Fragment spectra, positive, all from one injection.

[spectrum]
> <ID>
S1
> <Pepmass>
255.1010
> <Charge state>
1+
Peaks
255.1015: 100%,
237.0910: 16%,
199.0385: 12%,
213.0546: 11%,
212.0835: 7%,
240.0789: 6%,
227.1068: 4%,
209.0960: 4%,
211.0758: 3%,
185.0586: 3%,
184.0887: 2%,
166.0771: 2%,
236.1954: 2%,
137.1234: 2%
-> The ion is C16H15O3+. It comes off at 755 s.
Assigned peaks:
255.1015 = C16H15O3+ precursor
240.0789 = C15H12O3+•
237.0910 = C16H13O2+ (H2O lost)
227.1068 = C15H15O2+ (CO lost)
213.0546 = C13H9O3+ (C3H6 lost)
212.0835 = C14H12O2+•
211.0758 = C14H11O2+ (C2H4O lost)
209.0960 = C15H13O+ (CH2O2 lost)
199.0385 = C12H7O3+ (C4H8 lost)
184.0887 = C13H12O+•
166.0771 = C13H10+•

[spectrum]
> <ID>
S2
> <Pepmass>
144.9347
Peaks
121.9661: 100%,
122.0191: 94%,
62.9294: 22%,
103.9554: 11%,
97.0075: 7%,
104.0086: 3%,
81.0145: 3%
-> Unassigned. It comes off at 912 s.

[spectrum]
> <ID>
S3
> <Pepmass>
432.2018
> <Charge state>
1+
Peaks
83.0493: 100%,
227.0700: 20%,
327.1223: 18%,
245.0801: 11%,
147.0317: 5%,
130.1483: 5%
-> The ion is C23H30NO7+. Likely class: Coumarins and derivatives. It comes off at 785 s.
Assigned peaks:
327.1223 = C19H19O5+ (C4H11NO2 lost)
245.0801 = C14H13O4+ (C9H17NO3 lost)
227.0700 = C14H11O3+
83.0493 = C5H7O+

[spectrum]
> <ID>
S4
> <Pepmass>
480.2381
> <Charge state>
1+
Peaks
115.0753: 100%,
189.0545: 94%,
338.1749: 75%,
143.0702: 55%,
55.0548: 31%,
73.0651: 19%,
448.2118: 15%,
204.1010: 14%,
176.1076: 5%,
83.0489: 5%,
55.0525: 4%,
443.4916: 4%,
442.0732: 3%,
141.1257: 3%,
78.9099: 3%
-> Tentative composition C28H34NO6+. It comes off at 863 s.
Assigned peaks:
448.2118 = C27H30NO5+ (CH4O lost)
338.1749 = C21H24NO3+ (C7H10O3 lost)
204.1010 = C12H14NO2+
189.0545 = C11H9O3+
176.1076 = C11H14NO+
143.0702 = C7H11O3+
115.0753 = C6H11O2+
83.0489 = C5H7O+
73.0651 = C4H9O+
55.0548 = C4H7+

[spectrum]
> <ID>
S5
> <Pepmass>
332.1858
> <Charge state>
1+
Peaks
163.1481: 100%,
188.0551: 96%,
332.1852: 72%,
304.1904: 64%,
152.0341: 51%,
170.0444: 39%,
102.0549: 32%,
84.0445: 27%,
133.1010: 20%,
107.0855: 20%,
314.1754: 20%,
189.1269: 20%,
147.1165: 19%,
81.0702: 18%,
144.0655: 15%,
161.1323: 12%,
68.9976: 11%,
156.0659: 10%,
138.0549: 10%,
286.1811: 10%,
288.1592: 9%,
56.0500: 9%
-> The ion is C19H26NO4+. It comes off at 873 s.
Assigned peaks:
332.1852 = C19H26NO4+ precursor
314.1754 = C19H24NO3+ (H2O lost)
304.1904 = C18H26NO3+ (CO lost)
288.1592 = C17H22NO3+ (C2H4O lost)
189.1269 = C13H17O+ (C6H9NO3 lost)
170.0444 = C7H8NO4+ (C12H18 lost)
163.1481 = C12H19+ (C7H7NO4 lost)
161.1323 = C12H17+ (C7H9NO4 lost)
156.0659 = C7H10NO3+ (C12H16O lost)
152.0341 = C7H6NO3+ (C12H20O lost)
147.1165 = C11H15+ (C8H11NO4 lost)
144.0655 = C6H10NO3+ (C13H16O lost)
138.0549 = C7H8NO2+ (C12H18O2 lost)
133.1010 = C10H13+ (C9H13NO4 lost)
107.0855 = C8H11+
102.0549 = C4H8NO2+
84.0445 = C4H6NO+
81.0702 = C6H9+
68.9976 = C3HO2+
56.0500 = C3H6N+

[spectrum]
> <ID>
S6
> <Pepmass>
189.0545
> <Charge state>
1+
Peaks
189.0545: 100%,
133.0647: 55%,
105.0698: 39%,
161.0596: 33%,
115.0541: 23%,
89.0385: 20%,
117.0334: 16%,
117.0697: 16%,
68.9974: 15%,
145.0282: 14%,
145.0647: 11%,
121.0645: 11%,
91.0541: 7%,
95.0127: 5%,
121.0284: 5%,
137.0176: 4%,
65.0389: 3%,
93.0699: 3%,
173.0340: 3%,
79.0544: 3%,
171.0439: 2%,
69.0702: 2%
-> The ion is C11H9O3+. May be an in-source fragment of S4. It comes off at 860 s.
Assigned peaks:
189.0545 = C11H9O3+ precursor
171.0439 = C11H7O2+ (H2O lost)
161.0596 = C10H9O2+ (CO lost)
145.0647 = C10H9O+ (CO2 lost)
145.0282 = C9H5O2+ (C2H4O lost)
133.0647 = C9H9O+ (C2O2 lost)
121.0284 = C7H5O2+ (C4H4O lost)
117.0697 = C9H9+ (C2O3 lost)
117.0334 = C8H5O+ (C3H4O2 lost)
115.0541 = C9H7+ (C2H2O3 lost)
105.0698 = C8H9+ (C3O3 lost)
95.0127 = C5H3O2+ (C6H6O lost)
91.0541 = C7H7+ (C4H2O3 lost)
89.0385 = C7H5+ (C4H4O3 lost)
68.9974 = C3HO2+ (C8H8O lost)
65.0389 = C5H5+ (C6H4O3 lost)

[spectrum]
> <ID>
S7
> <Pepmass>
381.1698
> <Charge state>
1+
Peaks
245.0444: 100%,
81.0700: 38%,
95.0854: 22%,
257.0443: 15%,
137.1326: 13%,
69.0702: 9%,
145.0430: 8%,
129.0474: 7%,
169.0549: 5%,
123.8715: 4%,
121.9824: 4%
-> [M+H]+, C23H24O5, CC(C)=CCCC(C)=CCOc1ccc2oc3cc(O)cc(O)c3c(=O)c2c1, 7-[(2E)-3,7-dimethylocta-2,6-dienoxy]-1,3-dihydroxyxanthen-9-one [level 2]. Class: Organoheterocyclic compounds > Benzopyrans. It comes off at 958 s.
Assigned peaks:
257.0443 = C14H9O5+ (C9H16 lost)
245.0444 = C13H9O5+ (C10H16 lost)
137.1326 = C10H17+
95.0854 = C7H11+
81.0700 = C6H9+
69.0702 = C5H9+

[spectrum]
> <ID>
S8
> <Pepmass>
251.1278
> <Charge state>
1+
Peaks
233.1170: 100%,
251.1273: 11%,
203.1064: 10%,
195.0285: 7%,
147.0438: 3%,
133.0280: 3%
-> Ion C14H19O4+, likely [M+H]+ of C14H18O4; structure open. It comes off at 902 s.
Assigned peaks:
251.1273 = C14H19O4+ precursor
233.1170 = C14H17O3+ (H2O lost)
203.1064 = C13H15O2+ (CH4O2 lost)
Structure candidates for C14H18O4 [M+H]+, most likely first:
2,4-dimethoxy-5-(3-methylbut-2-enyl)benzoic acid, COc1cc(OC)c(C(=O)O)cc1CC=C(C)C, p=0.24
delta-CEHC, Cc1cc(O)cc2c1OC(C)(CCC(=O)O)CC2, p=0.05
3-(1-hydroxypentyl)-7-methoxy-3H-2-benzofuran-1-one, CCCCC(O)C1OC(=O)c2c(OC)cccc21, p=0.05
other, p=0.66

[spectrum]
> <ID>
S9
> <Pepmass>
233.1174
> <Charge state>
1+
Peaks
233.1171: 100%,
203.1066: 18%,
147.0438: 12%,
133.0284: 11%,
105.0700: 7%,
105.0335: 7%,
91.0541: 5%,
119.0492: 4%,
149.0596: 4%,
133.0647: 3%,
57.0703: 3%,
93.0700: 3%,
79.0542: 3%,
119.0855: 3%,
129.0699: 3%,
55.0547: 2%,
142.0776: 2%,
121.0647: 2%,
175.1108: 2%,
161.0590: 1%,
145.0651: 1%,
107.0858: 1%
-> The ion is C14H17O3+. It comes off at 900 s.
Assigned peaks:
233.1171 = C14H17O3+ precursor
203.1066 = C13H15O2+ (CH2O lost)
175.1108 = C12H15O+ (C2H2O2 lost)
161.0590 = C10H9O2+ (C4H8O lost)
149.0596 = C9H9O2+ (C5H8O lost)
147.0438 = C9H7O2+ (C5H10O lost)
145.0651 = C10H9O+ (C4H8O2 lost)
142.0776 = C11H10+•
133.0647 = C9H9O+ (C5H8O2 lost)
133.0284 = C8H5O2+ (C6H12O lost)
129.0699 = C10H9+ (C4H8O3 lost)
121.0647 = C8H9O+ (C6H8O2 lost)
119.0855 = C9H11+ (C5H6O3 lost)
119.0492 = C8H7O+ (C6H10O2 lost)
107.0858 = C8H11+ (C6H6O3 lost)
105.0700 = C8H9+ (C6H8O3 lost)
105.0335 = C7H5O+ (C7H12O2 lost)
93.0700 = C7H9+ (C7H8O3 lost)
91.0541 = C7H7+ (C7H10O3 lost)
79.0542 = C6H7+ (C8H10O3 lost)
57.0703 = C4H9+ (C10H8O3 lost)
55.0547 = C4H7+ (C10H10O3 lost)

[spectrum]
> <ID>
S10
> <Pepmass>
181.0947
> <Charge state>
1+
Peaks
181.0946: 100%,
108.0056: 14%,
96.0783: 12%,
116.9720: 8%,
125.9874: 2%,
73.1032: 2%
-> Ion C7H14N2NaO2+, likely [M+Na]+ of C7H14N2O2; structure open. It comes off at 1158 s.
Assigned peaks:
181.0946 = C7H14N2NaO2+ precursor
108.0056 = C3H3NNaO2+ (C4H11N lost)
96.0783 = C4H11NNa+ (C3H3NO2 lost)
Structure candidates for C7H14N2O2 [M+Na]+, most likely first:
N-(diethylcarbamoyl)acetamide, CCN(CC)C(=O)NC(C)=O, p=0.30
other, p=0.70

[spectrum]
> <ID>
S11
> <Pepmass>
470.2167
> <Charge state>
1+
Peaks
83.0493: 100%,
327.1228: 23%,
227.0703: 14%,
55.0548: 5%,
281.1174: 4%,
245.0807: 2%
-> The ion is C26H32NO7+. It comes off at 804 s.
Assigned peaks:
327.1228 = C19H19O5+ (C7H13NO2 lost)
227.0703 = C14H11O3+
83.0493 = C5H7O+
55.0548 = C4H7+

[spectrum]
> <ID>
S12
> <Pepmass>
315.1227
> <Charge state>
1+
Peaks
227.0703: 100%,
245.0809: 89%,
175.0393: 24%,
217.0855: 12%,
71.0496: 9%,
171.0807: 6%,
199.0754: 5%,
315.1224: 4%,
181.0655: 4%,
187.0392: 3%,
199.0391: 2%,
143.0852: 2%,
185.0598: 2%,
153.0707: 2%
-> The ion is C18H19O5+. Likely class: Coumarins and derivatives. It comes off at 785 s.
Assigned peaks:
315.1224 = C18H19O5+ precursor
245.0809 = C14H13O4+ (C4H6O lost)
227.0703 = C14H11O3+ (C4H8O2 lost)
217.0855 = C13H13O3+ (C5H6O2 lost)
199.0754 = C13H11O2+ (C5H8O3 lost)
175.0393 = C10H7O3+ (C8H12O2 lost)
171.0807 = C12H11O+ (C6H8O4 lost)
71.0496 = C4H7O+

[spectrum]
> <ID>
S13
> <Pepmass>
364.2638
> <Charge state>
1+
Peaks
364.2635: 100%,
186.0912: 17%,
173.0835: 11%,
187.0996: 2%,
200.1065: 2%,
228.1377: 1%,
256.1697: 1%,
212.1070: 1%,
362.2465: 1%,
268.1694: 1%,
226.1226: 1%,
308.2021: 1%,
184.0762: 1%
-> Ion C25H34NO+, likely [M+H]+ of C25H33NO; structure open. Likely class: Quinolines and derivatives. It comes off at 845 s.
Assigned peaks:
364.2635 = C25H34NO+ precursor
268.1694 = C18H22NO+ (C7H12 lost)
256.1697 = C17H22NO+ (C8H12 lost)
228.1377 = C15H18NO+ (C10H16 lost)
226.1226 = C15H16NO+ (C10H18 lost)
212.1070 = C14H14NO+ (C11H20 lost)
200.1065 = C13H14NO+ (C12H20 lost)
187.0996 = C12H13NO+•
186.0912 = C12H12NO+ (C13H22 lost)
173.0835 = C11H11NO+•
Structure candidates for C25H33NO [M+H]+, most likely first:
CCC=CCC=CCC=CCCCCCc1cc(=O)c2ccccc2n1C, p=0.30
other, p=0.70

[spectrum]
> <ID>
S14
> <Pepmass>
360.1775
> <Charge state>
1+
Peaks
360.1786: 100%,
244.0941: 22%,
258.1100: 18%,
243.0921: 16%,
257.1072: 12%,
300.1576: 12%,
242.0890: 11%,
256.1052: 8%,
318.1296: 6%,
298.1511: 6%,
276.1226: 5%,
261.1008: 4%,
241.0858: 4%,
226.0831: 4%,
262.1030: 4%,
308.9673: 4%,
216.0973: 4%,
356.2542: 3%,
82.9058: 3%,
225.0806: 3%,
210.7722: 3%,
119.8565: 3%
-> Not annotated. It comes off at 757 s.

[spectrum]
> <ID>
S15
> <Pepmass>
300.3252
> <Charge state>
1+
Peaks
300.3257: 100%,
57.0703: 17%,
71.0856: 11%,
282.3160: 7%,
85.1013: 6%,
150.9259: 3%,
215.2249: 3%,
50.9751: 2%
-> Ion C19H42NO+, likely [M+H]+ of C19H41NO; structure open. Likely class: Organonitrogen compounds. It comes off at 968 s.
Assigned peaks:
300.3257 = C19H42NO+ precursor
282.3160 = C19H40N+ (H2O lost)
85.1013 = C6H13+
71.0856 = C5H11+
57.0703 = C4H9+
Structure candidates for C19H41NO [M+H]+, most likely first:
N-nonadecylhydroxylamine, CCCCCCCCCCCCCCCCCCCNO, p=0.16
other, p=0.84

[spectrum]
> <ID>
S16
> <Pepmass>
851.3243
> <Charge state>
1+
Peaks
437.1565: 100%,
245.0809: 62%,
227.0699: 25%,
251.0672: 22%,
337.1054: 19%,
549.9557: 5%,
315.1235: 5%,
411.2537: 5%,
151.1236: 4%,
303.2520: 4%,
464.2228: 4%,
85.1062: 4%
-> Ion C46H52NaO14+, likely [2M+Na]+ of C23H26O7; structure open. Likely class: Coumarins and derivatives. Another ion of the same compound would help confirm this. It comes off at 788 s.
Assigned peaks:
437.1565 = C23H26NaO7+
411.2537 = C26H35O4+
337.1054 = C18H18NaO5+
315.1235 = C18H19O5+
303.2520 = C17H35O4+
251.0672 = C14H12NaO3+
245.0809 = C14H13O4+
227.0699 = C14H11O3+

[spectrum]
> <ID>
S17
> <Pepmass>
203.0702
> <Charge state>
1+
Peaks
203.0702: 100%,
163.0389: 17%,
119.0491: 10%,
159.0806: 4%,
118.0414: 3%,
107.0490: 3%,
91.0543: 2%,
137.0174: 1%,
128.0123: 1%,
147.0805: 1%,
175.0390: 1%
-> The ion is C12H11O3+. Likely class: Coumarins and derivatives. It comes off at 863 s.
Assigned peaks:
203.0702 = C12H11O3+ precursor
175.0390 = C10H7O3+ (C2H4 lost)
163.0389 = C9H7O3+ (C3H4 lost)
159.0806 = C11H11O+ (CO2 lost)
147.0805 = C10H11O+ (C2O2 lost)
119.0491 = C8H7O+ (C4H4O2 lost)
118.0414 = C8H6O+•
107.0490 = C7H7O+ (C5H4O2 lost)
91.0543 = C7H7+ (C5H4O3 lost)

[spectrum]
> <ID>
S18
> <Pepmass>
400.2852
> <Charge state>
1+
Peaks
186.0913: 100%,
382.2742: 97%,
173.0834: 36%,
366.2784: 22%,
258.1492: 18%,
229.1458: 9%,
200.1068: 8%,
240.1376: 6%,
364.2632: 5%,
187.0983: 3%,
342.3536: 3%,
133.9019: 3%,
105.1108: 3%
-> Ion C25H38NO3+, likely [M+H]+ of C25H37NO3; structure open. Likely class: Quinolines and derivatives. It comes off at 741 s.
Assigned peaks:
382.2742 = C25H36NO2+ (H2O lost)
364.2632 = C25H34NO+ (2 H2O lost)
258.1492 = C16H20NO2+ (C9H18O lost)
240.1376 = C16H18NO+ (C9H20O2 lost)
200.1068 = C13H14NO+
186.0913 = C12H12NO+
173.0834 = C11H11NO+•

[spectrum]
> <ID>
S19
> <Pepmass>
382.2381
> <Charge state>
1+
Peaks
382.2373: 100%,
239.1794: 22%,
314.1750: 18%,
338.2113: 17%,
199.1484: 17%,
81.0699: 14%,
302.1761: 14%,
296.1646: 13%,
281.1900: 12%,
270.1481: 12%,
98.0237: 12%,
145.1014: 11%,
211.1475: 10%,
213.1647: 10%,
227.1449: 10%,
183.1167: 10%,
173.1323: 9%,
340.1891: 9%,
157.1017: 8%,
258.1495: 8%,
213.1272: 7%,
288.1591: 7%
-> The ion is C24H32NO3+. It comes off at 870 s.
Assigned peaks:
382.2373 = C24H32NO3+ precursor
338.2113 = C22H28NO2+ (C2H4O lost)
314.1750 = C19H24NO3+ (C5H8 lost)
296.1646 = C19H22NO2+ (C5H10O lost)
288.1591 = C17H22NO3+ (C7H10 lost)
281.1900 = C20H25O+ (C4H7NO2 lost)
270.1481 = C17H20NO2+ (C7H12O lost)
258.1495 = C16H20NO2+ (C8H12O lost)
239.1794 = C18H23+ (C6H9NO3 lost)
213.1647 = C16H21+ (C8H11NO3 lost)
213.1272 = C15H17O+ (C9H15NO2 lost)
211.1475 = C16H19+ (C8H13NO3 lost)
199.1484 = C15H19+ (C9H13NO3 lost)
183.1167 = C14H15+ (C10H17NO3 lost)
173.1323 = C13H17+
157.1017 = C12H13+
145.1014 = C11H13+
98.0237 = C4H4NO2+
81.0699 = C6H9+
Structure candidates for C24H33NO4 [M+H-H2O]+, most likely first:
Altersetin, CC=CC=CC1C=CC2CC(C)CCC2C1(C)C(O)=C1C(=O)NC(C(C)O)C1=O, p=0.30
other, p=0.70

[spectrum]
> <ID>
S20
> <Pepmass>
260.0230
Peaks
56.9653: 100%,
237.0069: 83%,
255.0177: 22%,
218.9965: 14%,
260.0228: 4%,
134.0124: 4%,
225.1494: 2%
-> No annotation. It comes off at 864 s.

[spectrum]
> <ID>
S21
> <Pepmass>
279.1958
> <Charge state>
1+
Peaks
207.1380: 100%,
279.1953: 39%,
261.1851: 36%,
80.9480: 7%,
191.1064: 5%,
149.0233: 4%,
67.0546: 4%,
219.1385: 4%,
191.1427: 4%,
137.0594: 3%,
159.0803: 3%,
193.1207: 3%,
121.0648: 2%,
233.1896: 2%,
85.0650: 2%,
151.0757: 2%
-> The ion is C17H27O3+. It comes off at 750 s.
Assigned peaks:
279.1953 = C17H27O3+ precursor
261.1851 = C17H25O2+ (H2O lost)
207.1380 = C13H19O2+ (C4H8O lost)
191.1064 = C12H15O2+ (C5H12O lost)

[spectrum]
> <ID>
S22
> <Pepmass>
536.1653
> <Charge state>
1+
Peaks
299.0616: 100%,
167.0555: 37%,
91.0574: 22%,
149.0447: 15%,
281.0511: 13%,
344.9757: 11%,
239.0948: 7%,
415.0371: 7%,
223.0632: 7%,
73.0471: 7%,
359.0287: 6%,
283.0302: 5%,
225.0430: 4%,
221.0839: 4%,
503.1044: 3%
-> Unknown. It comes off at 1156 s.

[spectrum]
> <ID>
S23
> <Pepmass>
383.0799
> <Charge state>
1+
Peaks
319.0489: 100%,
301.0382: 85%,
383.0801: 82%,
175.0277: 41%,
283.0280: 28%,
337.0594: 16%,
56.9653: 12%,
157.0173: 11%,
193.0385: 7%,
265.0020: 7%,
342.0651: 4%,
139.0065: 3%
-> Unknown. It comes off at 805 s.

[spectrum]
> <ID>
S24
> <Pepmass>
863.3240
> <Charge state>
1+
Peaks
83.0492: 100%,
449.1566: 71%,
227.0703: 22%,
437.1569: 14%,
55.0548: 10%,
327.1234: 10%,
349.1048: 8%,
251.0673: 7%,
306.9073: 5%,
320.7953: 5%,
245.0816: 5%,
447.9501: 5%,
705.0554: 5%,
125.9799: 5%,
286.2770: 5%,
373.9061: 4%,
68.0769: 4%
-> Not annotated. It comes off at 800 s.

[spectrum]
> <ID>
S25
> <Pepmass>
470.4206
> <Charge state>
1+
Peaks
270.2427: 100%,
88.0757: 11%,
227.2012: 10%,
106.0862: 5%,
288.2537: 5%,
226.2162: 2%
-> The ion is C28H56NO4+. Likely class: Fatty Acyls. It comes off at 1100 s.
Assigned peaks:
288.2537 = C16H34NO3+ (C12H22O lost)
270.2427 = C16H32NO2+
227.2012 = C14H27O2+
106.0862 = C4H12NO2+
88.0757 = C4H10NO+

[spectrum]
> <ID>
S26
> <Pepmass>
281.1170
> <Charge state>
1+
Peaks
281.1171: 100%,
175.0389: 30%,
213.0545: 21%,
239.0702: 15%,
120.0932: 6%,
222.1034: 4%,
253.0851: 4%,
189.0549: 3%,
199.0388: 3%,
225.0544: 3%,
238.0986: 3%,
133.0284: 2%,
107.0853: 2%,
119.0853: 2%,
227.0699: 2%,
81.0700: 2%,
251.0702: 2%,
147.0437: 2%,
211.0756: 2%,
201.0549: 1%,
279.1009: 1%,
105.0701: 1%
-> The ion is C18H17O3+. It comes off at 804 s.
Assigned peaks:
281.1171 = C18H17O3+ precursor
253.0851 = C16H13O3+ (C2H4 lost)
251.0702 = C16H11O3+ (C2H6 lost)
239.0702 = C15H11O3+ (C3H6 lost)
227.0699 = C14H11O3+ (C4H6 lost)
225.0544 = C14H9O3+ (C4H8 lost)
222.1034 = C16H14O+•
213.0545 = C13H9O3+ (C5H8 lost)
211.0756 = C14H11O2+ (C4H6O lost)
201.0549 = C12H9O3+ (C6H8 lost)
199.0388 = C12H7O3+ (C6H10 lost)
189.0549 = C11H9O3+ (C7H8 lost)
175.0389 = C10H7O3+ (C8H10 lost)
147.0437 = C9H7O2+ (C9H10O lost)
133.0284 = C8H5O2+ (C10H12O lost)
120.0932 = C9H12+•
119.0853 = C9H11+ (C9H6O3 lost)
107.0853 = C8H11+ (C10H6O3 lost)
105.0701 = C8H9+ (C10H8O3 lost)
81.0700 = C6H9+

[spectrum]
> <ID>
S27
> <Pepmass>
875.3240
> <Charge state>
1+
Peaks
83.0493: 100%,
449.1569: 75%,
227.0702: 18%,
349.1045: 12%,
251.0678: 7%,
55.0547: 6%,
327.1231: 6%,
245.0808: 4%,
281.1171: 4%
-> The ion is C48H52NaO14+. Likely class: Coumarins and derivatives. It comes off at 804 s.
Assigned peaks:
449.1569 = C24H26NaO7+
349.1045 = C19H18NaO5+
327.1231 = C19H19O5+
251.0678 = C14H12NaO3+
227.0702 = C14H11O3+
83.0493 = C5H7O+
55.0547 = C4H7+

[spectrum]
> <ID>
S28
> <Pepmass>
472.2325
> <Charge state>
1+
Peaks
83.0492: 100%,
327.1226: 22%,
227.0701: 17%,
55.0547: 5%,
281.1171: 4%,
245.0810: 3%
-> Ion C26H34NO7+, likely [M+NH4]+ of C26H30O7; structure open. Likely class: Coumarins and derivatives. It comes off at 804 s.
Assigned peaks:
327.1226 = C19H19O5+ (C7H15NO2 lost)
227.0701 = C14H11O3+
83.0492 = C5H7O+
55.0547 = C4H7+

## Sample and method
Acquired on: Q Exactive
Preparation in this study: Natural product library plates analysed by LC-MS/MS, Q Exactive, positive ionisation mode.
Material: natural product library plate
Method: Q Exactive, positive mode
Title: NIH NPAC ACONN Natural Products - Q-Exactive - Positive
